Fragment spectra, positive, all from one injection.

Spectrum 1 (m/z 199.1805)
199.181 25 precursor
194.944 7
117.102 3
100.076 32 C5H10NO+ loss of C6H13N
83.086 5 C6H11+ loss of C5H12N2O
74.097 100 C4H12N+ loss of C7H11NO
72.045 7 C3H6NO+ loss of C8H17N
69.070 3
55.055 2
Annotation?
C11H23N2O+; most likely C11H22N2O as [M+H]+. No structure assigned. Likely class: Organic carbonic acids and derivatives. Estimated probability 0.96. Retention time: 2.6 min.
Candidates for C11H22N2O [M+H]+, with the chance of each: 3-cyclohexyl-1,1-diethylurea, CCN(CC)C(=O)NC1CCCCC1 0.20; other 0.80

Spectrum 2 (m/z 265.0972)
265.097 100 precursor
247.086 17 C16H11N2O+ loss of H2O
221.254 3
221.223 2
221.187 3
221.163 5
221.140 5
207.092 4 C14H11N2+ loss of C2H2O2
206.084 17 C14H10N2+•
176.205 3
Best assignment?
C16H13N2O2+; most likely C16H12N2O2 as [M+H]+. No structure assigned. Estimated probability 0.95. Retention time: 2.7 min.
Candidates for C16H12N2O2 [M+H]+, with the chance of each: Perlolyrine, OCc1ccc(-c2nccc3c2[nH]c2ccccc23)o1 0.40; Diftalone, O=C1c2ccccc2CN2C(=O)c3ccccc3CN12 0.06; OCc1ccc(-c2nccc3[nH]c4ccccc4c23)o1 0.06; other 0.48

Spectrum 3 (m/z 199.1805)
199.180 23 precursor
194.943 8
117.102 3
100.076 32 C5H10NO+ loss of C6H13N
96.006 2
92.107 2
83.086 5 C6H11+ loss of C5H12N2O
74.097 100 C4H12N+ loss of C7H11NO
72.045 7 C3H6NO+ loss of C8H17N
55.055 2
Identity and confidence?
C11H23N2O+; most likely C11H22N2O as [M+H]+. No structure assigned. Likely class: Organic carbonic acids and derivatives. Estimated probability 0.96. Retention time: 2.7 min.
Candidates for C11H22N2O [M+H]+, with the chance of each: 3-cyclohexyl-1,1-diethylurea, CCN(CC)C(=O)NC1CCCCC1 0.20; other 0.80

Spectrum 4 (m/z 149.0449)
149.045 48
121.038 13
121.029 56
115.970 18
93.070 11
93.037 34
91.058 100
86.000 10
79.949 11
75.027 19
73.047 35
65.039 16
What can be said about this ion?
No annotation. Retention time: 2.8 min.

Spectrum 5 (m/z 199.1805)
199.181 26 precursor
194.944 4
156.920 2
117.102 3
100.076 28 C5H10NO+ loss of C6H13N
83.086 6 C6H11+ loss of C5H12N2O
74.097 100 C4H12N+ loss of C7H11NO
72.045 5 C3H6NO+ loss of C8H17N
55.055 3
Which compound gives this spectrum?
C11H23N2O+; most likely C11H22N2O as [M+H]+. No structure assigned. Likely class: Organic carbonic acids and derivatives. Estimated probability 0.96. Retention time: 2.8 min.
Candidates for C11H22N2O [M+H]+, with the chance of each: 3-cyclohexyl-1,1-diethylurea, CCN(CC)C(=O)NC1CCCCC1 0.20; other 0.80

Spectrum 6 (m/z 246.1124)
246.112 2 precursor
228.102 51 C14H14NO2+ loss of H2O
222.256 5
218.117 2
200.107 38 C13H14NO+ loss of CH2O2
198.092 3
188.106 7
185.083 2
133.065 9 C9H9O+ loss of C5H7NO2
121.065 100 C8H9O+ loss of C6H7NO2
108.045 2
107.049 6 C7H7O+ loss of C7H9NO2
105.070 2
103.054 2
94.065 5 C6H8N+ loss of C8H8O3
93.070 4
84.057 1
80.050 8 C5H6N+ loss of C9H10O3
Annotation?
Composition C14H16NO3+; not identified further. Estimated probability 1.00. Retention time: 2.8 min.

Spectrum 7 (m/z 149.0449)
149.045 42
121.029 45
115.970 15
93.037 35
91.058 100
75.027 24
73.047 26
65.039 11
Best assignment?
Not annotated. Retention time: 2.8 min.

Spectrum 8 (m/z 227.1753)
227.175 25 precursor
199.180 15 C11H23N2O+ loss of CO
182.154 12 C11H20NO+ loss of CH3NO
154.159 28 C10H20N+ loss of C2H3NO2
126.091 1
114.091 14 C6H12NO+ loss of C6H11NO
98.096 2
86.097 100 C5H12N+ loss of C7H11NO2
84.081 1
72.045 2
71.086 1
69.070 5 C5H9+ loss of C7H14N2O2
What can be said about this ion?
Composition C12H23N2O2+; not identified further. Likely class: Carboxylic acids and derivatives. Estimated probability 1.00. Retention time: 2.9 min.

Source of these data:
The study covers: Botrytis cinerea, Bacillus subtilis
Mass spectrometer: Q Exactive HF
Sample: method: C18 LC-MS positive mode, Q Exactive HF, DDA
Title: Botrytis-Bacillus - Interaction
Keywords: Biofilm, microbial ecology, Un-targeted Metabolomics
